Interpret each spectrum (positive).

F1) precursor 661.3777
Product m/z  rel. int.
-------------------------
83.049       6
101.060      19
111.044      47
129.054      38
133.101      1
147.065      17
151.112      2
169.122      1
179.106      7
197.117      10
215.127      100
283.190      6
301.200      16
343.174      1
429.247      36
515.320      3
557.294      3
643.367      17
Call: Composition C33H57O13+; not identified further. Another ion of the same compound would help confirm this. Confidence 0.91. Elutes at 5.7 min.
Assigned peaks: m/z 83.049 C5H7O+; m/z 101.060 C5H9O2+; m/z 111.044 C6H7O2+; m/z 129.054 C6H9O3+; m/z 147.065 C6H11O4+; m/z 179.106 C11H15O2+; m/z 197.117 C11H17O3+; m/z 215.127 C11H19O4+; m/z 283.190 C16H27O4+; m/z 301.200 C16H29O5+; m/z 429.247 C22H37O8+; m/z 643.367 C33H55O12+ (H2O lost)

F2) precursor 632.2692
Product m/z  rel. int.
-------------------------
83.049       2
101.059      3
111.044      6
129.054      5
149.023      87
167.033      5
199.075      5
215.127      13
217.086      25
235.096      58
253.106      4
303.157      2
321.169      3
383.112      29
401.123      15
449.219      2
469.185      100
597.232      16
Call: Ion C32H42NO12+, likely [M+NH4]+ of C32H38O12; structure open. Confidence 0.96. Elutes at 5.7 min.
Assigned peaks: m/z 111.044 C6H7O2+; m/z 129.054 C6H9O3+; m/z 149.023 C8H5O3+; m/z 167.033 C8H7O4+; m/z 199.075 C13H11O2+; m/z 215.127 C11H19O4+; m/z 217.086 C13H13O3+; m/z 235.096 C13H15O4+; m/z 253.106 C13H17O5+; m/z 383.112 C21H19O7+; m/z 401.123 C21H21O8+; m/z 469.185 C26H29O8+ (C6H13NO4 lost); m/z 597.232 C32H37O11+ (H2O + NH3 lost)

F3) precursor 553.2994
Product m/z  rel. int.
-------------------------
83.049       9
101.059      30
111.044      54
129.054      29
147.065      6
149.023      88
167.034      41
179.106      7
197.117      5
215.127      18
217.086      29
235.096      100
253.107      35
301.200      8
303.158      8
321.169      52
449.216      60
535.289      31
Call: Composition C29H45O10+; not identified further. Confidence 0.94. Elutes at 5.7 min.
Assigned peaks: m/z 83.049 C5H7O+; m/z 101.059 C5H9O2+; m/z 111.044 C6H7O2+; m/z 129.054 C6H9O3+; m/z 147.065 C6H11O4+; m/z 149.023 C8H5O3+; m/z 167.034 C8H7O4+; m/z 179.106 C11H15O2+; m/z 197.117 C11H17O3+; m/z 215.127 C11H19O4+; m/z 217.086 C13H13O3+; m/z 235.096 C13H15O4+; m/z 253.107 C13H17O5+; m/z 301.200 C16H29O5+; m/z 303.158 C18H23O4+; m/z 321.169 C18H25O5+; m/z 449.216 C24H33O8+ (C5H12O2 lost); m/z 535.289 C29H43O9+ (H2O lost)

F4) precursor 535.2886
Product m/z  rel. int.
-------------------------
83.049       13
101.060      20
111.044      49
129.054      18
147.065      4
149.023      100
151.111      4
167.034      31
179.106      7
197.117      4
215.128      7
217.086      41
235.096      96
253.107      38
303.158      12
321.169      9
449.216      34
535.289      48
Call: Composition C29H43O9+; not identified further. Another ion of the same compound would help confirm this. Confidence 0.91. Elutes at 5.7 min.
Assigned peaks: m/z 83.049 C5H7O+; m/z 101.060 C5H9O2+; m/z 111.044 C6H7O2+; m/z 129.054 C6H9O3+; m/z 149.023 C8H5O3+; m/z 167.034 C8H7O4+; m/z 179.106 C11H15O2+; m/z 197.117 C11H17O3+; m/z 215.128 C11H19O4+; m/z 217.086 C13H13O3+; m/z 235.096 C13H15O4+; m/z 253.107 C13H17O5+; m/z 303.158 C18H23O4+; m/z 321.169 C18H25O5+; m/z 449.216 C24H33O8+ (C5H10O lost); m/z 535.289 C29H43O9+ (precursor)

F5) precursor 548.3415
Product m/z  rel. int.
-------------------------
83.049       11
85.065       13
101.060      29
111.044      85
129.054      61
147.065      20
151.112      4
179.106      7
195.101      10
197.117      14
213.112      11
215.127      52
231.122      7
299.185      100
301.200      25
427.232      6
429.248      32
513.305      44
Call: Ion C27H50NO10+, likely [M+NH4]+ of C27H46O10; structure open. Confidence 0.94. Elutes at 5.7 min.
Assigned peaks: m/z 83.049 C5H7O+; m/z 85.065 C5H9O+; m/z 101.060 C5H9O2+; m/z 111.044 C6H7O2+; m/z 129.054 C6H9O3+; m/z 147.065 C6H11O4+; m/z 179.106 C11H15O2+; m/z 195.101 C11H15O3+; m/z 197.117 C11H17O3+; m/z 213.112 C11H17O4+; m/z 215.127 C11H19O4+; m/z 231.122 C11H19O5+; m/z 299.185 C16H27O5+; m/z 301.200 C16H29O5+; m/z 429.248 C22H37O8+ (C5H13NO2 lost); m/z 513.305 C27H45O9+ (H2O + NH3 lost)

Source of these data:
Source given for the study: Homo sapiens
Mass spectrometer: Q Exactive
Study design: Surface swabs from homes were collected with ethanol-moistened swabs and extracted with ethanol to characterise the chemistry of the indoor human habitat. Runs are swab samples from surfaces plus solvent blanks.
Setting: house
Material: surface swab
Extract: ethanol
Project: Homechem LCMS data
Tags: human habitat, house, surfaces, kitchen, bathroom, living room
